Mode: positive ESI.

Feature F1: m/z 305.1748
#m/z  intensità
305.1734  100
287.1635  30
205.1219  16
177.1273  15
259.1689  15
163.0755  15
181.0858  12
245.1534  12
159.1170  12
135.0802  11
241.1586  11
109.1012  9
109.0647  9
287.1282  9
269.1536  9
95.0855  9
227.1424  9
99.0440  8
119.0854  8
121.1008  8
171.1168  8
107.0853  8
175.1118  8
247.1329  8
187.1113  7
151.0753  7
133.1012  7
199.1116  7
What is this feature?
The ion is C18H25O4+. Eluted at 459 s.
Annotated peaks: 95.0855 C7H11+; 99.0440 C5H7O2+; 107.0853 C8H11+ (loss of C10H14O4); 109.0647 C7H9O+ (loss of C11H16O3); 109.1012 C8H13+ (loss of C10H12O4); 119.0854 C9H11+ (loss of C9H14O4); 151.0753 C9H11O2+ (loss of C9H14O2); 159.1170 C12H15+ (loss of C6H10O4); 163.0755 C10H11O2+ (loss of C8H14O2); 171.1168 C13H15+ (loss of C5H10O4); 175.1118 C12H15O+ (loss of C6H10O3); 177.1273 C12H17O+ (loss of C6H8O3); 181.0858 C10H13O3+ (loss of C8H12O); 187.1113 C13H15O+ (loss of C5H10O3); 199.1116 C14H15O+ (loss of C4H10O3); 205.1219 C13H17O2+ (loss of C5H8O2); 227.1424 C16H19O+ (loss of C2H6O3); 241.1586 C17H21O+ (loss of CH2O2 + H2O); 245.1534 C16H21O2+ (loss of C2H4O2); 247.1329 C15H19O3+ (loss of C3H6O); 259.1689 C17H23O2+ (loss of CH2O2); 269.1536 C18H21O2+ (loss of 2 H2O); 287.1635 C18H23O3+ (loss of H2O); 305.1734 C18H25O4+ (precursor)

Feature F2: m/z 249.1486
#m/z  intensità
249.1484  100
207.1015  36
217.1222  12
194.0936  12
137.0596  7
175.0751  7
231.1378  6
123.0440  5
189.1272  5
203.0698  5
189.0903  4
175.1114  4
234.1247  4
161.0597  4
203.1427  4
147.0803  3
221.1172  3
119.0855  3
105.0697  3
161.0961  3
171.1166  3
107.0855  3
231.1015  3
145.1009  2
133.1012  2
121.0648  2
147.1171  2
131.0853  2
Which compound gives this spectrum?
The ion is C15H21O3+. Eluted at 455 s.
Annotated peaks: 105.0697 C8H9+ (loss of C7H12O3); 107.0855 C8H11+ (loss of C7H10O3); 119.0855 C9H11+ (loss of C6H10O3); 121.0648 C8H9O+ (loss of C7H12O2); 123.0440 C7H7O2+ (loss of C8H14O); 131.0853 C10H11+ (loss of C5H10O3); 137.0596 C8H9O2+ (loss of C7H12O); 145.1009 C11H13+ (loss of C4H8O3); 147.0803 C10H11O+ (loss of C5H10O2); 147.1171 C11H15+ (loss of C4H6O3); 161.0597 C10H9O2+ (loss of C5H12O); 161.0961 C11H13O+ (loss of C4H8O2); 171.1166 C13H15+ (loss of C2H6O3); 175.0751 C11H11O2+ (loss of C4H10O); 175.1114 C12H15O+ (loss of C3H6O2); 189.0903 C12H13O2+ (loss of C3H8O); 189.1272 C13H17O+ (loss of C2H4O2); 194.0936 C11H14O3+•; 203.1427 C14H19O+ (loss of CH2O2); 207.1015 C12H15O3+ (loss of C3H6); 217.1222 C14H17O2+ (loss of CH4O); 221.1172 C13H17O3+ (loss of C2H4); 231.1378 C15H19O2+ (loss of H2O); 234.1247 C14H18O3+•; 249.1484 C15H21O3+ (precursor)

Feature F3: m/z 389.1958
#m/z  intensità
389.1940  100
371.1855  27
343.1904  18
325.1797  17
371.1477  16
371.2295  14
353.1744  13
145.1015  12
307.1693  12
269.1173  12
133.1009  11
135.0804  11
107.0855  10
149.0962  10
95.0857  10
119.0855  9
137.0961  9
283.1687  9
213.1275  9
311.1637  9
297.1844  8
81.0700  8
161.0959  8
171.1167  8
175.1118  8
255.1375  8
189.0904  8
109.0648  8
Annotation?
The ion is C22H29O6+. Eluted at 462 s.
Annotated peaks: 81.0700 C6H9+; 95.0857 C7H11+; 107.0855 C8H11+; 109.0648 C7H9O+; 119.0855 C9H11+; 137.0961 C9H13O+; 145.1015 C11H13+; 149.0962 C10H13O+; 161.0959 C11H13O+; 171.1167 C13H15+; 175.1118 C12H15O+; 189.0904 C12H13O2+; 213.1275 C15H17O+ (loss of C7H12O5); 255.1375 C17H19O2+ (loss of C5H10O4); 269.1173 C17H17O3+ (loss of C5H12O3); 283.1687 C19H23O2+ (loss of C3H6O4); 297.1844 C20H25O2+ (loss of C2H4O4); 307.1693 C21H23O2+ (loss of CH6O4); 311.1637 C20H23O3+ (loss of C2H6O3); 325.1797 C21H25O3+ (loss of CH2O2 + H2O); 343.1904 C21H27O4+ (loss of CH2O2); 353.1744 C22H25O4+ (loss of 2 H2O); 371.1855 C22H27O5+ (loss of H2O); 389.1940 C22H29O6+ (precursor)

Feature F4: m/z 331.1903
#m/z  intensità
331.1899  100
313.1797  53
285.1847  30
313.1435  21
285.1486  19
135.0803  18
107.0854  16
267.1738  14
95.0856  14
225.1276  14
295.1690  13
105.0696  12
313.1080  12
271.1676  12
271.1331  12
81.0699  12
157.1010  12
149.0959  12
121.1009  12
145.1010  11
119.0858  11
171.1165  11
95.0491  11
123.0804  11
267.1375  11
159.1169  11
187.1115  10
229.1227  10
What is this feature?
The ion is C20H27O4+. Eluted at 457 s.
Annotated peaks: 81.0699 C6H9+; 95.0491 C6H7O+; 95.0856 C7H11+; 105.0696 C8H9+; 107.0854 C8H11+; 119.0858 C9H11+; 123.0804 C8H11O+; 145.1010 C11H13+ (loss of C9H14O4); 149.0959 C10H13O+ (loss of C10H14O3); 157.1010 C12H13+ (loss of C8H14O4); 159.1169 C12H15+ (loss of C8H12O4); 171.1165 C13H15+ (loss of C7H12O4); 187.1115 C13H15O+ (loss of C7H12O3); 225.1276 C16H17O+ (loss of C4H10O3); 229.1227 C15H17O2+ (loss of C5H10O2); 267.1375 C18H19O2+ (loss of C2H8O2); 267.1738 C19H23O+ (loss of CH2O2 + H2O); 271.1331 C17H19O3+ (loss of C3H8O); 285.1486 C18H21O3+ (loss of C2H6O); 285.1847 C19H25O2+ (loss of CH2O2); 295.1690 C20H23O2+ (loss of 2 H2O); 313.1797 C20H25O3+ (loss of H2O); 331.1899 C20H27O4+ (precursor)

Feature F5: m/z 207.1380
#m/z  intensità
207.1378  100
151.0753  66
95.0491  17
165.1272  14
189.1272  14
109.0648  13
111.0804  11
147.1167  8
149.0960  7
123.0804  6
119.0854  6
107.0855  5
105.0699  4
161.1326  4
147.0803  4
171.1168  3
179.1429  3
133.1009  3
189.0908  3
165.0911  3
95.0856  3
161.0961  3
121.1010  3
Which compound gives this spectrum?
The ion is C13H19O2+. Eluted at 447 s.
Annotated peaks: 95.0491 C6H7O+ (loss of C7H12O); 95.0856 C7H11+ (loss of C6H8O2); 105.0699 C8H9+ (loss of C5H10O2); 107.0855 C8H11+ (loss of C5H8O2); 109.0648 C7H9O+ (loss of C6H10O); 111.0804 C7H11O+ (loss of C6H8O); 119.0854 C9H11+ (loss of C4H8O2); 123.0804 C8H11O+ (loss of C5H8O); 147.0803 C10H11O+ (loss of C3H8O); 147.1167 C11H15+ (loss of C2H4O2); 149.0960 C10H13O+ (loss of C3H6O); 151.0753 C9H11O2+ (loss of C4H8); 161.0961 C11H13O+ (loss of C2H6O); 161.1326 C12H17+ (loss of CH2O2); 165.0911 C10H13O2+ (loss of C3H6); 165.1272 C11H17O+ (loss of C2H2O); 171.1168 C13H15+ (loss of 2 H2O); 179.1429 C12H19O+ (loss of CO); 189.1272 C13H17O+ (loss of H2O); 207.1378 C13H19O2+ (precursor)

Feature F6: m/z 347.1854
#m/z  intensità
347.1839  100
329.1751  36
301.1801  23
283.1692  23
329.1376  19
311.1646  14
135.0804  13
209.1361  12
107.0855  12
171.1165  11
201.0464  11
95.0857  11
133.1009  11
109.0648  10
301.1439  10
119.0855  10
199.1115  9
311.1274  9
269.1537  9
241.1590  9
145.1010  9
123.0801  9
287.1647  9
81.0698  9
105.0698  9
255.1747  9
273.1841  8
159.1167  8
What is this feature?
The ion is C20H27O5+. Eluted at 451 s.
Annotated peaks: 81.0698 C6H9+; 95.0857 C7H11+; 105.0698 C8H9+; 107.0855 C8H11+; 109.0648 C7H9O+; 119.0855 C9H11+; 123.0801 C8H11O+; 145.1010 C11H13+; 159.1167 C12H15+ (loss of C8H12O5); 171.1165 C13H15+ (loss of C7H12O5); 199.1115 C14H15O+ (loss of C6H12O4); 241.1590 C17H21O+ (loss of C3H6O4); 255.1747 C18H23O+ (loss of C2H4O4); 269.1537 C18H21O2+ (loss of C2H6O3); 273.1841 C18H25O2+ (loss of C2H2O3); 283.1692 C19H23O2+ (loss of CH2O2 + H2O); 287.1647 C18H23O3+ (loss of C2H4O2); 301.1439 C18H21O4+ (loss of C2H6O); 301.1801 C19H25O3+ (loss of CH2O2); 311.1646 C20H23O3+ (loss of 2 H2O); 329.1751 C20H25O4+ (loss of H2O); 347.1839 C20H27O5+ (precursor)

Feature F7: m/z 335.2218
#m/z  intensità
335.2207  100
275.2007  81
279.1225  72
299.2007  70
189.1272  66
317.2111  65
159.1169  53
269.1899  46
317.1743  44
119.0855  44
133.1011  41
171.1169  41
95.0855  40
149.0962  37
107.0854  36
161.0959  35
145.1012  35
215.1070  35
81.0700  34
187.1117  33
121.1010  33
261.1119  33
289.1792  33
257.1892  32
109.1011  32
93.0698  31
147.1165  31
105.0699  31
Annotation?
The ion is C20H31O4+. Eluted at 468 s.
Annotated peaks: 81.0700 C6H9+; 93.0698 C7H9+; 95.0855 C7H11+; 105.0699 C8H9+; 107.0854 C8H11+; 109.1011 C8H13+; 119.0855 C9H11+; 145.1012 C11H13+ (loss of C9H18O4); 147.1165 C11H15+ (loss of C9H16O4); 149.0962 C10H13O+ (loss of C10H18O3); 159.1169 C12H15+ (loss of C8H16O4); 161.0959 C11H13O+ (loss of C9H18O3); 171.1169 C13H15+ (loss of C7H16O4); 187.1117 C13H15O+ (loss of C7H16O3); 189.1272 C13H17O+ (loss of C7H14O3); 257.1892 C18H25O+ (loss of C2H6O3); 269.1899 C19H25O+ (loss of CH6O3); 275.2007 C18H27O2+ (loss of C2H4O2); 289.1792 C18H25O3+ (loss of C2H6O); 299.2007 C20H27O2+ (loss of 2 H2O); 317.2111 C20H29O3+ (loss of H2O); 335.2207 C20H31O4+ (precursor)

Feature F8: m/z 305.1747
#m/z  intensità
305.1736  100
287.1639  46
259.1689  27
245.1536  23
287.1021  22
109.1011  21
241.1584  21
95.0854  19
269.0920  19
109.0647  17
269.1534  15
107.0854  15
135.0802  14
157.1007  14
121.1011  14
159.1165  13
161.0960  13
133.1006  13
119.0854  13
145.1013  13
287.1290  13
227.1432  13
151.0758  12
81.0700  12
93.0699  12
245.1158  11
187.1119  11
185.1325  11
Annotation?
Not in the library, but it fragments like parthenolide (C=C1C(=O)OC2C1CCC(C)=CCCC1(C)OC21) offset by +56.0262 = +C3H4O. So [M+H]+ of C18H24O4. The formula is firmer than the structure. Eluted at 453 s.
Annotated peaks: 81.0700 C6H9+; 93.0699 C7H9+; 95.0854 C7H11+; 107.0854 C8H11+ (loss of C10H14O4); 109.0647 C7H9O+ (loss of C11H16O3); 109.1011 C8H13+ (loss of C10H12O4); 119.0854 C9H11+ (loss of C9H14O4); 145.1013 C11H13+ (loss of C7H12O4); 151.0758 C9H11O2+ (loss of C9H14O2); 157.1007 C12H13+ (loss of C6H12O4); 159.1165 C12H15+ (loss of C6H10O4); 161.0960 C11H13O+ (loss of C7H12O3); 185.1325 C14H17+ (loss of C4H8O4); 187.1119 C13H15O+ (loss of C5H10O3); 227.1432 C16H19O+ (loss of C2H6O3); 241.1584 C17H21O+ (loss of CH2O2 + H2O); 245.1536 C16H21O2+ (loss of C2H4O2); 259.1689 C17H23O2+ (loss of CH2O2); 269.1534 C18H21O2+ (loss of 2 H2O); 287.1639 C18H23O3+ (loss of H2O); 305.1736 C18H25O4+ (precursor)

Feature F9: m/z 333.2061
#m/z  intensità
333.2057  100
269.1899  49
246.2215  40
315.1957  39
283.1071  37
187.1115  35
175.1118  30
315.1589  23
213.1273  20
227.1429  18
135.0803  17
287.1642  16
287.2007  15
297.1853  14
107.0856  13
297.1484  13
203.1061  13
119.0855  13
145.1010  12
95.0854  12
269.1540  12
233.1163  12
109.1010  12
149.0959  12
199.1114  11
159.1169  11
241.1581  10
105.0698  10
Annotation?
C20H29O4+; most likely C20H28O4 as [M+H]+. No structure assigned. Eluted at 449 s.
Annotated peaks: 95.0854 C7H11+; 105.0698 C8H9+; 107.0856 C8H11+; 109.1010 C8H13+; 119.0855 C9H11+; 145.1010 C11H13+ (loss of C9H16O4); 149.0959 C10H13O+ (loss of C10H16O3); 159.1169 C12H15+ (loss of C8H14O4); 175.1118 C12H15O+ (loss of C8H14O3); 187.1115 C13H15O+ (loss of C7H14O3); 199.1114 C14H15O+ (loss of C6H14O3); 203.1061 C13H15O2+ (loss of C7H14O2); 213.1273 C15H17O+ (loss of C5H12O3); 227.1429 C16H19O+ (loss of C4H10O3); 233.1163 C14H17O3+ (loss of C6H12O); 241.1581 C17H21O+ (loss of C3H8O3); 269.1540 C18H21O2+ (loss of C2H8O2); 269.1899 C19H25O+ (loss of CH2O2 + H2O); 287.1642 C18H23O3+ (loss of C2H6O); 287.2007 C19H27O2+ (loss of CH2O2); 297.1853 C20H25O2+ (loss of 2 H2O); 315.1957 C20H27O3+ (loss of H2O); 333.2057 C20H29O4+ (precursor)
Chance of each structure for C20H28O4 [M+H]+: CC(C)(O)c1cc(O)c2c(c1)CCC1C(C)(C(=O)O)CCCC21C (0.07); CC(C)(O)c1ccc2c(c1)C(O)CC1C(C)(C(=O)O)CCCC21C (0.06); not listed (0.87)

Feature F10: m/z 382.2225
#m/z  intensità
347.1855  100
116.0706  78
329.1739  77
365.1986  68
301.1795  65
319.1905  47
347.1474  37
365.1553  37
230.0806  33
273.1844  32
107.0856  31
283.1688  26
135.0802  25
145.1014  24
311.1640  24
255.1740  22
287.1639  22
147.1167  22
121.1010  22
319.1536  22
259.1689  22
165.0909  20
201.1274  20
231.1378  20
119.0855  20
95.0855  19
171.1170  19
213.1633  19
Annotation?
The ion is C20H32NO6+. Eluted at 465 s.
Annotated peaks: 95.0855 C7H11+; 107.0856 C8H11+; 119.0855 C9H11+; 145.1014 C11H13+; 147.1167 C11H15+; 165.0909 C10H13O2+; 171.1170 C13H15+; 201.1274 C14H17O+ (loss of C6H15NO5); 213.1633 C16H21+ (loss of C4H11NO6); 231.1378 C15H19O2+ (loss of C5H13NO4); 255.1740 C18H23O+ (loss of C2H9NO5); 259.1689 C17H23O2+ (loss of C3H9NO4); 273.1844 C18H25O2+ (loss of C2H7NO4); 283.1688 C19H23O2+ (loss of CH9NO4); 287.1639 C18H23O3+ (loss of C2H9NO3); 301.1795 C19H25O3+ (loss of CH7NO3); 311.1640 C20H23O3+ (loss of H9NO3); 319.1536 C18H23O5+ (loss of C2H9NO); 319.1905 C19H27O4+ (loss of CH5NO2); 329.1739 C20H25O4+ (loss of 2 H2O + NH3); 347.1855 C20H27O5+ (loss of H2O + NH3)

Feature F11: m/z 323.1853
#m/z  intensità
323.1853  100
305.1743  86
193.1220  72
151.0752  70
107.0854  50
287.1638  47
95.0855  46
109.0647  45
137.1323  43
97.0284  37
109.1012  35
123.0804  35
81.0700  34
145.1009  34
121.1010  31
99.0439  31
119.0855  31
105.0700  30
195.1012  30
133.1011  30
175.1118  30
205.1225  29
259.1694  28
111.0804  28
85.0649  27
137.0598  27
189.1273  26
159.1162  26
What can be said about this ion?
The ion is C18H27O5+. Eluted at 457 s.
Annotated peaks: 81.0700 C6H9+; 85.0649 C5H9O+; 95.0855 C7H11+; 97.0284 C5H5O2+; 99.0439 C5H7O2+; 105.0700 C8H9+; 107.0854 C8H11+; 109.0647 C7H9O+; 109.1012 C8H13+; 111.0804 C7H11O+; 119.0855 C9H11+; 123.0804 C8H11O+; 137.0598 C8H9O2+ (loss of C10H18O3); 137.1323 C10H17+ (loss of C8H10O5); 145.1009 C11H13+ (loss of C7H14O5); 151.0752 C9H11O2+ (loss of C9H16O3); 159.1162 C12H15+ (loss of C6H12O5); 175.1118 C12H15O+ (loss of C6H12O4); 189.1273 C13H17O+ (loss of C5H10O4); 193.1220 C12H17O2+ (loss of C6H10O3); 195.1012 C11H15O3+ (loss of C7H12O2); 205.1225 C13H17O2+ (loss of C5H10O3); 259.1694 C17H23O2+ (loss of CH2O2 + H2O); 287.1638 C18H23O3+ (loss of 2 H2O); 305.1743 C18H25O4+ (loss of H2O); 323.1853 C18H27O5+ (precursor)

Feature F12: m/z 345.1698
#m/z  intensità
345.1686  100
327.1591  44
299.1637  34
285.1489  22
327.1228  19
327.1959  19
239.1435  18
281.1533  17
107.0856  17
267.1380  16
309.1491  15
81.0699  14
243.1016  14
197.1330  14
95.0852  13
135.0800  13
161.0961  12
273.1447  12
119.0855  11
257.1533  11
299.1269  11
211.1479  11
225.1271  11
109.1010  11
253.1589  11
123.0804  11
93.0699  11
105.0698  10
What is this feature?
The ion is C20H25O5+. Eluted at 456 s.
Annotated peaks: 81.0699 C6H9+; 93.0699 C7H9+; 95.0852 C7H11+; 105.0698 C8H9+; 107.0856 C8H11+; 109.1010 C8H13+; 119.0855 C9H11+; 123.0804 C8H11O+; 161.0961 C11H13O+ (loss of C9H12O4); 197.1330 C15H17+ (loss of C5H8O5); 211.1479 C16H19+ (loss of C4H6O5); 225.1271 C16H17O+ (loss of C4H8O4); 239.1435 C17H19O+ (loss of C3H6O4); 243.1016 C15H15O3+ (loss of C5H10O2); 253.1589 C18H21O+ (loss of C2H4O4); 257.1533 C17H21O2+ (loss of C3H4O3); 267.1380 C18H19O2+ (loss of C2H6O3); 281.1533 C19H21O2+ (loss of CH2O2 + H2O); 285.1489 C18H21O3+ (loss of C2H4O2); 299.1269 C18H19O4+ (loss of C2H6O); 299.1637 C19H23O3+ (loss of CH2O2); 309.1491 C20H21O3+ (loss of 2 H2O); 327.1591 C20H23O4+ (loss of H2O); 345.1686 C20H25O5+ (precursor)

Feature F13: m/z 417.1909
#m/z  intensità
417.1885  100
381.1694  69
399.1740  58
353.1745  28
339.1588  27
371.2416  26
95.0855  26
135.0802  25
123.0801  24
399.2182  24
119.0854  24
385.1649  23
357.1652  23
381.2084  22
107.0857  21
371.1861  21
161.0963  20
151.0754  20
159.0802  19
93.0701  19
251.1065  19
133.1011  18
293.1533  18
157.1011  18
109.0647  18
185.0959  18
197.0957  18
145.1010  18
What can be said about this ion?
The ion is C23H29O7+. Eluted at 464 s.
Annotated peaks: 93.0701 C7H9+; 95.0855 C7H11+; 107.0857 C8H11+; 109.0647 C7H9O+; 119.0854 C9H11+; 123.0801 C8H11O+; 145.1010 C11H13+; 151.0754 C9H11O2+; 157.1011 C12H13+; 159.0802 C11H11O+; 161.0963 C11H13O+; 185.0959 C13H13O+; 197.0957 C14H13O+; 251.1065 C17H15O2+ (loss of C6H14O5); 293.1533 C20H21O2+ (loss of C3H8O5); 339.1588 C21H23O4+ (loss of C2H6O3); 353.1745 C22H25O4+ (loss of CH2O2 + H2O); 371.1861 C22H27O5+ (loss of CH2O2); 381.1694 C23H25O5+ (loss of 2 H2O); 385.1649 C22H25O6+ (loss of CH4O); 417.1885 C23H29O7+ (precursor)

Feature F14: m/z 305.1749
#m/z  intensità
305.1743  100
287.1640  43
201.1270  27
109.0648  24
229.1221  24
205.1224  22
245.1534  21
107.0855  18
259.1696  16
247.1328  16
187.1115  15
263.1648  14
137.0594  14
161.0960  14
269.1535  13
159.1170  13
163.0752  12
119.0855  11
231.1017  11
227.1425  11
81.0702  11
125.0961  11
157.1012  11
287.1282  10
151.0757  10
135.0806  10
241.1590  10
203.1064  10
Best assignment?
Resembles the [M+H]+ spectrum of parthenolide (C=C1C(=O)OC2C1CCC(C)=CCCC1(C)OC21, m/z 249.1485); the precursor differs by +C3H4O. Likely C18H24O4, observed as [M+H]+. The formula is firmer than the structure. Eluted at 446 s.
Annotated peaks: 81.0702 C6H9+; 107.0855 C8H11+ (loss of C10H14O4); 109.0648 C7H9O+ (loss of C11H16O3); 119.0855 C9H11+ (loss of C9H14O4); 125.0961 C8H13O+ (loss of C10H12O3); 137.0594 C8H9O2+ (loss of C10H16O2); 151.0757 C9H11O2+ (loss of C9H14O2); 157.1012 C12H13+ (loss of C6H12O4); 159.1170 C12H15+ (loss of C6H10O4); 161.0960 C11H13O+ (loss of C7H12O3); 187.1115 C13H15O+ (loss of C5H10O3); 201.1270 C14H17O+ (loss of C4H8O3); 203.1064 C13H15O2+ (loss of C5H10O2); 227.1425 C16H19O+ (loss of C2H6O3); 229.1221 C15H17O2+ (loss of C3H8O2); 231.1017 C14H15O3+ (loss of C4H10O); 241.1590 C17H21O+ (loss of CH2O2 + H2O); 245.1534 C16H21O2+ (loss of C2H4O2); 247.1328 C15H19O3+ (loss of C3H6O); 259.1696 C17H23O2+ (loss of CH2O2); 269.1535 C18H21O2+ (loss of 2 H2O); 287.1640 C18H23O3+ (loss of H2O); 305.1743 C18H25O4+ (precursor)

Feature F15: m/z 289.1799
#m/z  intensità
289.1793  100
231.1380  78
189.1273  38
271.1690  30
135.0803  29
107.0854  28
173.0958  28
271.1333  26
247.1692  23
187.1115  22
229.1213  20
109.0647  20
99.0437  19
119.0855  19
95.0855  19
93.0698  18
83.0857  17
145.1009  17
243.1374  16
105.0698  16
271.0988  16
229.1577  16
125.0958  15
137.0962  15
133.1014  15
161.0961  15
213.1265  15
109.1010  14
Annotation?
The ion is C18H25O3+. Eluted at 463 s.
Annotated peaks: 83.0857 C6H11+; 93.0698 C7H9+ (loss of C11H16O3); 95.0855 C7H11+ (loss of C11H14O3); 99.0437 C5H7O2+ (loss of C13H18O); 105.0698 C8H9+ (loss of C10H16O3); 107.0854 C8H11+ (loss of C10H14O3); 109.0647 C7H9O+ (loss of C11H16O2); 109.1010 C8H13+ (loss of C10H12O3); 119.0855 C9H11+ (loss of C9H14O3); 125.0958 C8H13O+ (loss of C10H12O2); 137.0962 C9H13O+ (loss of C9H12O2); 145.1009 C11H13+ (loss of C7H12O3); 161.0961 C11H13O+ (loss of C7H12O2); 173.0958 C12H13O+ (loss of C6H12O2); 187.1115 C13H15O+ (loss of C5H10O2); 189.1273 C13H17O+ (loss of C5H8O2); 213.1265 C15H17O+ (loss of C3H8O2); 229.1213 C15H17O2+ (loss of C3H8O); 229.1577 C16H21O+ (loss of C2H4O2); 231.1380 C15H19O2+ (loss of C3H6O); 243.1374 C16H19O2+ (loss of C2H6O); 247.1692 C16H23O2+ (loss of C2H2O); 271.1690 C18H23O2+ (loss of H2O); 289.1793 C18H25O3+ (precursor)

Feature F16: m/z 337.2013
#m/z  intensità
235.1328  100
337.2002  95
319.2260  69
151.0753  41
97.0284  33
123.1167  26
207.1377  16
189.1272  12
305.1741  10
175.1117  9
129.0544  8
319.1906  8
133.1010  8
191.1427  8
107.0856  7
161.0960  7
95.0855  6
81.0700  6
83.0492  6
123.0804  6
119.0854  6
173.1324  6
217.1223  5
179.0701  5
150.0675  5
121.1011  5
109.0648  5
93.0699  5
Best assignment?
The ion is C19H29O5+. Eluted at 450 s.
Annotated peaks: 81.0700 C6H9+; 83.0492 C5H7O+; 93.0699 C7H9+; 95.0855 C7H11+; 97.0284 C5H5O2+; 107.0856 C8H11+; 109.0648 C7H9O+; 119.0854 C9H11+; 123.0804 C8H11O+; 123.1167 C9H15+; 129.0544 C6H9O3+; 151.0753 C9H11O2+ (loss of C10H18O3); 161.0960 C11H13O+ (loss of C8H16O4); 173.1324 C13H17+ (loss of C6H12O5); 175.1117 C12H15O+ (loss of C7H14O4); 179.0701 C10H11O3+ (loss of C9H18O2); 189.1272 C13H17O+ (loss of C6H12O4); 191.1427 C13H19O+ (loss of C6H10O4); 207.1377 C13H19O2+ (loss of C6H10O3); 217.1223 C14H17O2+ (loss of C5H12O3); 235.1328 C14H19O3+ (loss of C5H10O2); 305.1741 C18H25O4+ (loss of CH4O); 319.1906 C19H27O4+ (loss of H2O); 337.2002 C19H29O5+ (precursor)

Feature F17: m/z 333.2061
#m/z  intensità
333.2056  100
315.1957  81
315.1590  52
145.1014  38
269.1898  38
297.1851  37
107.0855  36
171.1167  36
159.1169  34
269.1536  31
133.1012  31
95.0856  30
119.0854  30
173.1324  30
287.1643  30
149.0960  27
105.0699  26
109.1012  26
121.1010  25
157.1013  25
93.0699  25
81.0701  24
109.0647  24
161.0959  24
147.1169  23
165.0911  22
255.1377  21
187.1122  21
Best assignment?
The ion is C20H29O4+. Eluted at 462 s.
Annotated peaks: 81.0701 C6H9+; 93.0699 C7H9+; 95.0856 C7H11+; 105.0699 C8H9+; 107.0855 C8H11+; 109.0647 C7H9O+; 109.1012 C8H13+; 119.0854 C9H11+; 145.1014 C11H13+ (loss of C9H16O4); 147.1169 C11H15+ (loss of C9H14O4); 149.0960 C10H13O+ (loss of C10H16O3); 157.1013 C12H13+ (loss of C8H16O4); 159.1169 C12H15+ (loss of C8H14O4); 161.0959 C11H13O+ (loss of C9H16O3); 165.0911 C10H13O2+ (loss of C10H16O2); 171.1167 C13H15+ (loss of C7H14O4); 173.1324 C13H17+ (loss of C7H12O4); 187.1122 C13H15O+ (loss of C7H14O3); 255.1377 C17H19O2+ (loss of C3H10O2); 269.1536 C18H21O2+ (loss of C2H8O2); 269.1898 C19H25O+ (loss of CH2O2 + H2O); 287.1643 C18H23O3+ (loss of C2H6O); 297.1851 C20H25O2+ (loss of 2 H2O); 315.1957 C20H27O3+ (loss of H2O); 333.2056 C20H29O4+ (precursor)

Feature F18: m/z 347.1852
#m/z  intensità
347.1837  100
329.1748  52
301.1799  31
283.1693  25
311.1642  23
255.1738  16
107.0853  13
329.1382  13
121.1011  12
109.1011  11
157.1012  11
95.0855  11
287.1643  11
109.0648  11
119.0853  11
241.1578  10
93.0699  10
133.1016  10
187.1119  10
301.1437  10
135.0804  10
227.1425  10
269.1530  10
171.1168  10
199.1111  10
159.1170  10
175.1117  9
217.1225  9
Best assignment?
The ion is C20H27O5+. Eluted at 463 s.
Annotated peaks: 93.0699 C7H9+; 95.0855 C7H11+; 107.0853 C8H11+; 109.0648 C7H9O+; 109.1011 C8H13+; 119.0853 C9H11+; 157.1012 C12H13+ (loss of C8H14O5); 159.1170 C12H15+ (loss of C8H12O5); 171.1168 C13H15+ (loss of C7H12O5); 175.1117 C12H15O+ (loss of C8H12O4); 187.1119 C13H15O+ (loss of C7H12O4); 199.1111 C14H15O+ (loss of C6H12O4); 217.1225 C14H17O2+ (loss of C6H10O3); 227.1425 C16H19O+ (loss of C4H8O4); 241.1578 C17H21O+ (loss of C3H6O4); 255.1738 C18H23O+ (loss of C2H4O4); 269.1530 C18H21O2+ (loss of C2H6O3); 283.1693 C19H23O2+ (loss of CH2O2 + H2O); 287.1643 C18H23O3+ (loss of C2H4O2); 301.1437 C18H21O4+ (loss of C2H6O); 301.1799 C19H25O3+ (loss of CH2O2); 311.1642 C20H23O3+ (loss of 2 H2O); 329.1748 C20H25O4+ (loss of H2O); 347.1837 C20H27O5+ (precursor)

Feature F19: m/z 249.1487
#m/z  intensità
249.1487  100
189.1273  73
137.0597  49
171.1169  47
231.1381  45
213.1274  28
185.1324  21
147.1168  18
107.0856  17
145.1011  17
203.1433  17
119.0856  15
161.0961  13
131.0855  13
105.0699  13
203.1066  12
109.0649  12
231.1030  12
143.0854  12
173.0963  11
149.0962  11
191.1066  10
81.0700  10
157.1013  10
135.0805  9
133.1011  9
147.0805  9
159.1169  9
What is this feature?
C15H21O3+; most likely C15H20O3 as [M+H]+. No structure assigned. Eluted at 446 s.
Annotated peaks: 81.0700 C6H9+ (loss of C9H12O3); 105.0699 C8H9+ (loss of C7H12O3); 107.0856 C8H11+ (loss of C7H10O3); 109.0649 C7H9O+ (loss of C8H12O2); 119.0856 C9H11+ (loss of C6H10O3); 131.0855 C10H11+ (loss of C5H10O3); 137.0597 C8H9O2+ (loss of C7H12O); 143.0854 C11H11+ (loss of C4H10O3); 145.1011 C11H13+ (loss of C4H8O3); 147.0805 C10H11O+ (loss of C5H10O2); 147.1168 C11H15+ (loss of C4H6O3); 149.0962 C10H13O+ (loss of C5H8O2); 157.1013 C12H13+ (loss of C3H8O3); 159.1169 C12H15+ (loss of C3H6O3); 161.0961 C11H13O+ (loss of C4H8O2); 171.1169 C13H15+ (loss of C2H6O3); 173.0963 C12H13O+ (loss of C3H8O2); 185.1324 C14H17+ (loss of CH2O2 + H2O); 189.1273 C13H17O+ (loss of C2H4O2); 191.1066 C12H15O2+ (loss of C3H6O); 203.1066 C13H15O2+ (loss of C2H6O); 203.1433 C14H19O+ (loss of CH2O2); 213.1274 C15H17O+ (loss of 2 H2O); 231.1381 C15H19O2+ (loss of H2O); 249.1487 C15H21O3+ (precursor)

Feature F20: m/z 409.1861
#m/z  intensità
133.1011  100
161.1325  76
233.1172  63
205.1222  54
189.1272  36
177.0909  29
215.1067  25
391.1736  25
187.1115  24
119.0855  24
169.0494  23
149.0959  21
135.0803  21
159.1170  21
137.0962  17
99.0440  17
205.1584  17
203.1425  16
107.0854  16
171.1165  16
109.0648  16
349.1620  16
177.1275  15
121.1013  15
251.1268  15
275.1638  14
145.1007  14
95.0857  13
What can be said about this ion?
C21H29O8+; most likely C21H28O8 as [M+H]+. No structure assigned. Eluted at 448 s.
Annotated peaks: 95.0857 C7H11+; 99.0440 C5H7O2+; 107.0854 C8H11+; 109.0648 C7H9O+; 119.0855 C9H11+; 137.0962 C9H13O+; 145.1007 C11H13+; 149.0959 C10H13O+; 159.1170 C12H15+; 161.1325 C12H17+; 169.0494 C8H9O4+; 171.1165 C13H15+; 177.0909 C11H13O2+; 177.1275 C12H17O+; 187.1115 C13H15O+; 189.1272 C13H17O+; 203.1425 C14H19O+; 205.1222 C13H17O2+; 205.1584 C14H21O+; 215.1067 C14H15O2+ (loss of C7H14O6); 233.1172 C14H17O3+ (loss of C7H12O5); 251.1268 C14H19O4+ (loss of C7H10O4); 275.1638 C17H23O3+ (loss of C4H6O5)

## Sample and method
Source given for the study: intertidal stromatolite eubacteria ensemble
Mass spectrometer: Q Exactive
Setting: stromatolite barrage pool
Material: pool water (dissolved organic matter)
Method: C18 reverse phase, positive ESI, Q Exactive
Site: S4
Project: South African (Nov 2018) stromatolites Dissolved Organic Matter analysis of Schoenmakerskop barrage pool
